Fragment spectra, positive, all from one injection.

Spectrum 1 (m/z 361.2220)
119.0857 (60, C9H11+), 129.0185 (999, C5H5O4+), 157.0137 (83, C6H5O5+), 185.0810 (384, C9H13O4+), 203.0479 (51), 204.0502 (81), 221.1334 (56), 274.1285 (145), 281.1530 (143), 346.0534 (53)
Identity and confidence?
[M+H]+ of C18H32O7: Tributyl citrate, CCCCOC(=O)CC(O)(CC(=O)OCCCC)C(=O)OCCCC, or an isomer much like it. Likely class: Carboxylic acids and derivatives. Elutes at 647 s.
Candidates for C18H32O7 [M+H]+, with the chance of each: Tributyl citrate, CCCCOC(=O)CC(O)(CC(=O)OCCCC)C(=O)OCCCC: 28%; tris(2-methylpropyl) 2-hydroxypropane-1,2,3-tricarboxylate, CC(C)COC(=O)CC(O)(CC(=O)OCC(C)C)C(=O)OCC(C)C: 4%; not listed: 68%

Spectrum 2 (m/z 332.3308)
91.0548 (448, C7H7+), 101.0602 (20), 111.0443 (21), 129.0548 (25), 202.1155 (20), 240.2686 (249, C16H34N+ (loss of C7H8)), 332.3312 (999, C23H42N+ precursor)
What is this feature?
[M]+ of C23H42N: Benzyl-dimethyl-tetradecylammonium, CCCCCCCCCCCCCC[N+](C)(C)Cc1ccccc1, or an isomer much like it. Likely class: Benzene and substituted derivatives. Elutes at 627 s.
Candidates for C23H42N [M]+, with the chance of each: Benzyl-dimethyl-tetradecylammonium, CCCCCCCCCCCCCC[N+](C)(C)Cc1ccccc1: 96%; not listed: 4%

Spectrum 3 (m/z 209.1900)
83.0498 (124, C5H7O+), 93.0705 (34, C7H9+), 95.0860 (32, C7H11+), 97.0653 (47, C6H9O+), 107.0859 (36, C8H11+), 111.0808 (58, C7H11O+ (loss of C7H14)), 121.1014 (51, C9H13+ (loss of C5H12O)), 125.0963 (113, C8H13O+ (loss of C6H12)), 139.1121 (53, C9H15O+ (loss of C5H10)), 209.1900 (999, C14H25O+ precursor)
Which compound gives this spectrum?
Composition C14H25O+; not identified further. Elutes at 634 s.

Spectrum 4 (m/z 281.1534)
95.0859 (50, C7H11+), 105.0339 (59, C7H5O+), 119.0858 (44, C9H11+), 175.0754 (999, C11H11O2+), 221.1331 (44, C17H17+ (loss of C2H4O2)), 235.1117 (71, C17H15O+ (loss of C2H6O)), 235.1486 (59, C18H19+ (loss of CH2O2)), 248.1196 (49), 263.1431 (946, C19H19O+ (loss of H2O)), 281.1533 (539, C19H21O2+ precursor)
Which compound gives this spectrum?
C19H21O2+; most likely C19H20O2 as [M+H]+. No structure assigned. Elutes at 618 s.

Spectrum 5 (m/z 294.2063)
137.0599 (111, C8H9O2+), 165.0547 (185, C9H9O3+), 175.1121 (62, C12H15O+), 193.1224 (101, C12H17O2+), 210.1207 (45), 221.1173 (999, C13H17O3+ (loss of C4H11N)), 238.1157 (62), 277.1797 (151, C17H25O3+ (loss of NH3))
What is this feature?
Composition C17H28NO3+; not identified further. Elutes at 612 s.

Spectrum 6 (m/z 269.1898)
81.0703 (41, C6H9+), 95.0860 (84, C7H11+), 97.1017 (38, C7H13+), 107.0854 (41, C8H11+), 135.1171 (43, C10H15+), 157.1012 (44, C12H13+), 213.1278 (150, C15H17O+ (loss of C4H8)), 227.1433 (126, C16H19O+ (loss of C3H6)), 251.1791 (39), 269.1899 (999, C19H25O+ precursor)
What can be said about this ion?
Composition C19H25O+; not identified further. Elutes at 651 s.

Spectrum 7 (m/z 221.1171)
125.0598 (79, C7H9O2+ (loss of C6H8O)), 133.1012 (46, C10H13+ (loss of C3H4O3)), 137.0597 (434, C8H9O2+ (loss of C5H8O)), 151.1117 (88, C10H15O+ (loss of C3H2O2)), 161.0960 (70, C11H13O+ (loss of C2H4O2)), 165.0545 (408, C9H9O3+ (loss of C4H8)), 175.1117 (81, C12H15O+ (loss of CH2O2)), 179.1066 (54, C11H15O2+ (loss of C2H2O)), 193.1223 (274, C12H17O2+ (loss of CO)), 221.1171 (999, C13H17O3+ precursor)
Annotation?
Composition C13H17O3+; not identified further. Elutes at 610 s.

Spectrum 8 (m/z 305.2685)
85.1018 (200, C6H13+), 89.0603 (999), 107.0707 (45, C4H11O3+), 133.0860 (195), 151.0966 (291, C6H15O4+)
Best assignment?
Composition C17H37O4+; not identified further. Likely class: Organooxygen compounds. Elutes at 638 s.

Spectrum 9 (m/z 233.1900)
97.1017 (81, C7H13+), 137.0962 (101, C9H13O+ (loss of C7H12)), 149.0962 (999, C10H13O+ (loss of C6H12)), 159.1170 (53, C12H15+ (loss of C4H10O)), 233.1900 (450, C16H25O+ precursor)
Identity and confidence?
Composition C16H25O+; not identified further. Elutes at 623 s.

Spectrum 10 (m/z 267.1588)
95.0860 (284, C7H11+), 123.0807 (501, C8H11O+), 123.1170 (467, C9H15+), 141.0910 (269, C8H13O2+), 151.1482 (298, C11H19+), 155.1067 (250, C9H15O2+), 161.1325 (215, C12H17+), 169.0860 (257, C9H13O3+ (loss of C6H10O)), 179.1431 (999, C12H19O+ (loss of C3H4O3)), 267.1592 (406, C15H23O4+ precursor)
Identity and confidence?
Composition C15H23O4+; not identified further. Elutes at 608 s.

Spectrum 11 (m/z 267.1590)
81.0717 (47), 95.0872 (76), 109.0651 (49, C7H9O+), 109.1017 (62, C8H13+), 123.0807 (45, C8H11O+), 165.1276 (45, C11H17O+), 179.1431 (999, C12H19O+ (loss of C3H4O3)), 225.1275 (52), 239.1639 (130), 267.1567 (324)
What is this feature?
Composition C15H23O4+; not identified further. Elutes at 634 s.

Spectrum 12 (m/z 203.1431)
119.0857 (30, C9H11+ (loss of C5H8O)), 157.1012 (69, C12H13+ (loss of C2H6O)), 161.0960 (16, C11H13O+ (loss of C3H6)), 161.1325 (25, C12H17+ (loss of C2H2O)), 170.1090 (149, C13H14+•), 185.1325 (322, C14H17+ (loss of H2O)), 203.1431 (999, C14H19O+ precursor)
What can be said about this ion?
Composition C14H19O+; not identified further. Elutes at 622 s.

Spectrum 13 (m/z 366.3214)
85.1018 (181, C6H13+), 89.0603 (999), 107.0707 (56, C4H11O3+), 133.0860 (400), 151.0965 (57, C6H15O4+), 177.1122 (78), 195.1228 (315, C8H19O5+), 349.2948 (320, C19H41O5+ (loss of NH3))
What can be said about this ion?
C19H44NO5+; most likely C19H40O5 as [M+NH4]+. No structure assigned. Likely class: Organooxygen compounds. Elutes at 637 s.
Candidates for C19H40O5 [M+NH4]+, with the chance of each: 2-[2-[2-(2-undecoxyethoxy)ethoxy]ethoxy]ethanol, CCCCCCCCCCCOCCOCCOCCOCCO: 49%; not listed: 51%

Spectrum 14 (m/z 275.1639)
133.1014 (135, C10H13+), 163.1115 (105, C11H15O+), 173.0963 (94, C12H13O+), 201.0909 (98, C13H13O2+ (loss of C4H10O)), 215.1431 (201, C15H19O+ (loss of C2H4O2)), 219.1011 (143), 229.1585 (160, C16H21O+ (loss of CH2O2)), 247.1693 (119, C16H23O2+ (loss of CO)), 257.1541 (228, C17H21O2+ (loss of H2O)), 275.1648 (999, C17H23O3+ precursor)
Best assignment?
Composition C17H23O3+; not identified further. Elutes at 626 s.

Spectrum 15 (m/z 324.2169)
264.1678 (140), 279.1955 (999, C17H27O3+ (loss of CH3NO)), 292.1623 (171)
What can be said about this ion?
Composition C18H30NO4+; not identified further. Elutes at 609 s.

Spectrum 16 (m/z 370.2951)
85.1018 (179, C6H13+), 89.0603 (309), 93.0705 (122, C7H9+), 121.0651 (775, C8H9O+), 133.0862 (217), 139.0756 (105, C8H11O2+), 147.0807 (54, C10H11O+), 165.0911 (579, C10H13O2+), 209.1176 (57), 227.1278 (999, C12H19O4+)
What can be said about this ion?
C21H40NO4+; most likely C21H36O4 as [M+NH4]+. No structure assigned. Elutes at 643 s.
Candidates for C21H36O4 [M+NH4]+, with the chance of each: CCCCCCC(C)(C)c1ccc(OCCOCCOCCO)cc1: 29%; not listed: 71%

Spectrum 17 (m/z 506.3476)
153.0910 (310, C9H13O2+), 165.0910 (282, C10H13O2+), 167.1067 (488, C10H15O2+), 213.1121 (999, C11H17O4+), 331.1904 (504, C20H27O4+), 349.2008 (345, C20H29O5+), 387.2529 (965, C24H35O4+), 405.2635 (463, C24H37O5+), 471.3106 (621, C29H43O5+ (loss of H2O + NH3)), 489.3212 (289, C29H45O6+ (loss of NH3))
Which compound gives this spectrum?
Composition C29H48NO6+; not identified further. Elutes at 647 s.

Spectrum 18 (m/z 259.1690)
99.0447 (206, C5H7O2+), 157.1013 (148, C12H13+), 159.1171 (192, C12H15+), 171.1171 (215, C13H15+ (loss of C4H8O2)), 199.1113 (136), 199.1479 (138, C15H19+ (loss of C2H4O2)), 203.1071 (247, C13H15O2+ (loss of C4H8)), 213.1638 (135, C16H21+ (loss of CH2O2)), 241.1588 (263, C17H21O+ (loss of H2O)), 259.1695 (999, C17H23O2+ precursor)
Best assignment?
Composition C17H23O2+; not identified further. Elutes at 607 s.

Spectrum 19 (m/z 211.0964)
95.0860 (436, C7H11+), 101.0238 (634, C4H5O3+), 109.0651 (251, C7H9O+), 111.0808 (368, C7H11O+), 123.0807 (386, C8H11O+ (loss of C3H4O3)), 141.0546 (128, C7H9O3+ (loss of C4H6O)), 143.0339 (355, C6H7O4+ (loss of C5H8)), 151.0754 (690, C9H11O2+ (loss of C2H4O2)), 183.1016 (232, C10H15O3+ (loss of CO)), 211.0965 (999, C11H15O4+ precursor)
Best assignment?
Composition C11H15O4+; not identified further. Elutes at 619 s.

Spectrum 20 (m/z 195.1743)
81.0705 (72, C6H9+), 83.0498 (202, C5H7O+), 95.0860 (85, C7H11+), 97.0653 (76, C6H9O+ (loss of C7H14)), 107.0861 (84, C8H11+ (loss of C5H12O)), 109.1015 (81, C8H13+ (loss of C5H10O)), 111.0808 (163, C7H11O+ (loss of C6H12)), 121.1017 (110, C9H13+ (loss of C4H10O)), 139.1117 (163, C9H15O+ (loss of C4H8)), 195.1744 (999, C13H23O+ precursor)
Which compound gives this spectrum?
C13H23O+; most likely C13H22O as [M+H]+. No structure assigned. Elutes at 615 s.
Candidates for C13H22O [M+H]+, with the chance of each: 3-octylcyclopent-2-en-1-one, CCCCCCCCC1=CC(=O)CC1: 14%; 3-heptylcyclohex-2-en-1-one, CCCCCCCC1=CC(=O)CCC1: 7%; 2-octylcyclopent-2-en-1-one, CCCCCCCCC1=CCCC1=O: 5%; 4-heptylcyclohex-3-en-1-one, CCCCCCCC1=CCC(=O)CC1: 3%; not listed: 71%

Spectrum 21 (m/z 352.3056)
85.1018 (230, C6H13+), 89.0603 (999), 107.0707 (59, C4H11O3+), 133.0861 (441), 151.0970 (85, C6H15O4+), 177.1121 (108), 195.1228 (421, C8H19O5+), 229.2171 (66), 317.1389 (46), 335.2794 (480, C18H39O5+ (loss of NH3))
Identity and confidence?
C18H42NO5+; most likely C18H38O5 as [M+NH4]+. No structure assigned. Likely class: Organooxygen compounds. Elutes at 622 s.
Candidates for C18H38O5 [M+NH4]+, with the chance of each: 2-[2-[2-(2-decoxyethoxy)ethoxy]ethoxy]ethanol, CCCCCCCCCCOCCOCCOCCOCCO: 37%; 2-[2-[2-[2-(8-methylnonoxy)ethoxy]ethoxy]ethoxy]ethanol, CC(C)CCCCCCCOCCOCCOCCOCCO: 5%; not listed: 58%

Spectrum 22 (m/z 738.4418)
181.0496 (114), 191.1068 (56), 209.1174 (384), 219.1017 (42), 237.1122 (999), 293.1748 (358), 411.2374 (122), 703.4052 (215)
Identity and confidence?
Unknown. Elutes at 642 s.

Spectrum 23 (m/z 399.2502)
83.0862 (220, C6H11+), 98.9847 (182, H4O4P+), 101.0966 (232, C6H13O+), 125.0001 (56, C2H6O4P+), 143.0105 (162, C2H8O5P+), 199.0731 (999, C6H16O5P+), 299.1619 (359, C12H28O6P+), 399.2537 (52, C18H40O7P+ precursor)
Best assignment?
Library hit: Tri(butoxyethyl)phosphate; C18H39O7P; [M+H]+; C(C)CCOCCOP(=O)(OCCOCCCC)OCCOCCCC. Belongs to Organic phosphoric acids and derivatives. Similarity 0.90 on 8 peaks. Elutes at 625 s.

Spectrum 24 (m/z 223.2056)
81.0705 (59, C6H9+), 83.0498 (68, C5H7O+), 83.0862 (67, C6H11+), 93.0704 (65, C7H9+), 95.0861 (65, C7H11+), 97.0653 (57, C6H9O+), 111.0808 (124, C7H11O+), 139.1118 (225, C9H15O+ (loss of C6H12)), 153.1275 (153, C10H17O+ (loss of C5H10)), 223.2058 (999, C15H27O+ precursor)
What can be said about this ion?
C15H27O+; most likely C15H26O as [M+H]+. No structure assigned. Elutes at 644 s.

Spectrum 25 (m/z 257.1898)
105.0703 (184, C8H9+), 131.0856 (326, C10H11+), 133.1012 (303, C10H13+), 135.1170 (341, C10H15+), 145.1012 (252, C11H13+), 161.1326 (168, C12H17+ (loss of C6H8O)), 173.1326 (663, C13H17+ (loss of C5H8O)), 201.1274 (166, C14H17O+ (loss of C4H8)), 215.1791 (182), 257.1899 (999, C18H25O+ precursor)
Which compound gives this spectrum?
Composition C18H25O+; not identified further. Elutes at 640 s.

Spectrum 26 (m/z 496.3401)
86.0970 (126, C5H12N+), 104.1074 (506, C5H14NO+), 163.1118 (174, C11H15O+), 184.0734 (999, C5H15NO4P+), 219.1745 (301, C15H23O+), 267.1226 (579), 285.1331 (235), 323.1853 (609), 367.1756 (118), 496.3413 (114, C24H51NO7P+ precursor)
Best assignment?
LPC 16:0, C24H50NO7P, [M+H]+; lysophosphatidylcholine by its class-specific fragments. Elutes at 610 s.

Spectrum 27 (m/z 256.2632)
85.1018 (999, C6H13+), 99.1170 (53, C7H15+), 133.0852 (50), 239.1494 (44), 241.1178 (42), 256.2633 (717, C16H34NO+ precursor)
Annotation?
Composition C16H34NO+; not identified further. Elutes at 652 s.

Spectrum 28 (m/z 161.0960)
91.0547 (44, C7H7+ (loss of C4H6O)), 105.0703 (270, C8H9+ (loss of C3H4O)), 119.0858 (76, C9H11+ (loss of C2H2O)), 121.0648 (32, C8H9O+ (loss of C3H4)), 131.0860 (28, C10H11+ (loss of CH2O)), 133.0653 (29), 133.1013 (250, C10H13+ (loss of CO)), 143.0856 (27, C11H11+ (loss of H2O)), 146.0725 (67, C10H10O+•), 161.0962 (999, C11H13O+ precursor)
What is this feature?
Level 3: related to the [M+H]+ ion of 4-Phenyl-3-buten-2-one, CC(=O)C=Cc1ccccc1, with +CH2 (+14.0157 Da). So [M+H]+ of C11H12O. Reads as one more CH2 (methylated form or homolog). Treat the relationship as a lead only. Elutes at 621 s.

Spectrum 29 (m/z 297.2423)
95.0860 (324, C7H11+), 109.1015 (931, C8H13+), 121.1013 (232, C9H13+), 123.1171 (254, C9H15+), 137.0962 (446, C9H13O+), 149.1326 (335, C11H17+), 233.2264 (188, C17H29+ (loss of CH2O2 + H2O)), 237.1275 (182), 261.2213 (211, C18H29O+ (loss of 2 H2O)), 279.2318 (999, C18H31O2+ (loss of H2O))
What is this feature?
C18H33O3+; most likely C18H32O3 as [M+H]+. No structure assigned. Elutes at 614 s.

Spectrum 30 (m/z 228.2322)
85.1018 (281, C6H13+), 95.0862 (168, C7H11+), 109.1017 (77, C8H13+), 116.9522 (106), 117.9601 (61), 119.9757 (94), 140.0718 (56), 163.9651 (172), 175.1482 (88), 228.2324 (999, C14H30NO+ precursor)
Which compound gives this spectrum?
C14H30NO+; most likely C14H29NO as [M+H]+. No structure assigned. Elutes at 623 s.
Candidates for C14H29NO [M+H]+, with the chance of each: Tetradecanamide, CCCCCCCCCCCCCC(N)=O: 14%; N-dodecylacetamide, CCCCCCCCCCCCNC(C)=O: 3%; not listed: 83%

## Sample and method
Source given for the study: environmental samples
Instrument: Q Exactive
Preparation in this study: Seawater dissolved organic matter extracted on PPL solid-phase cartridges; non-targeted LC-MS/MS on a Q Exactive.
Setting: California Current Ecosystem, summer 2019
Extract: PPL solid-phase extraction
Material: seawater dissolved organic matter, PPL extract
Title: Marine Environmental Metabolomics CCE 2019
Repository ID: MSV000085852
